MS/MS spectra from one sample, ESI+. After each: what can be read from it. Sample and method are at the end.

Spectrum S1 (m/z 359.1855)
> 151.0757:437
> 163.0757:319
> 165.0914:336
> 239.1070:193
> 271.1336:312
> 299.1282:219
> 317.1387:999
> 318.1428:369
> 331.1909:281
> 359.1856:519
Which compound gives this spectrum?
C21H27O5+; most likely C21H26O5 as [M+H]+. No structure assigned. Elutes at 5.4 min.
Peak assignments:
  m/z 151.0757 C9H11O2+
  m/z 163.0757 C10H11O2+
  m/z 165.0914 C10H13O2+
  m/z 239.1070 C16H15O2+
  m/z 271.1336 C17H19O3+ loss of C4H8O2
  m/z 299.1282 C18H19O4+ loss of C3H8O
  m/z 317.1387 C18H21O5+ loss of C3H6
  m/z 331.1909 C20H27O4+ loss of CO
  m/z 359.1856 C21H27O5+ precursor

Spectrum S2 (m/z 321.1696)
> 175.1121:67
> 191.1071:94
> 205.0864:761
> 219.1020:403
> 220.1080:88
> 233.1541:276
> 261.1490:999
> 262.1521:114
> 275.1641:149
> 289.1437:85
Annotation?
C18H25O5+; most likely C18H24O5 as [M+H]+. No structure assigned. Elutes at 5.4 min.
Peak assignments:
  m/z 175.1121 C12H15O+
  m/z 191.1071 C12H15O2+
  m/z 205.0864 C12H13O3+
  m/z 219.1020 C13H15O3+
  m/z 233.1541 C15H21O2+ loss of C3H4O3
  m/z 261.1490 C16H21O3+ loss of C2H4O2
  m/z 275.1641 C17H23O3+ loss of CH2O2
  m/z 289.1437 C17H21O4+ loss of CH4O

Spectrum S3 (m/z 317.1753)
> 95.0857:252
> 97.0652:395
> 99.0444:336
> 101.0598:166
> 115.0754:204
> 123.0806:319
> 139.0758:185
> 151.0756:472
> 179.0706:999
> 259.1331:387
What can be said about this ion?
Ion formula C19H25O4+; adduct and structure open. Elutes at 5.4 min.
Peak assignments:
  m/z 95.0857 C7H11+
  m/z 97.0652 C6H9O+
  m/z 99.0444 C5H7O2+
  m/z 101.0598 C5H9O2+
  m/z 115.0754 C6H11O2+
  m/z 139.0758 C8H11O2+
  m/z 151.0756 C9H11O2+
  m/z 179.0706 C10H11O3+
  m/z 259.1331 C16H19O3+ loss of C3H6O

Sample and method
Species: Homo sapiens
Acquired on: Q Exactive
Treatment: peroxymonosulfate bleaching
Method: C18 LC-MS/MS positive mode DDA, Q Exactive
Material: tooth crown (enamel and dentin)
Study: phase 3 300 human teeth samples
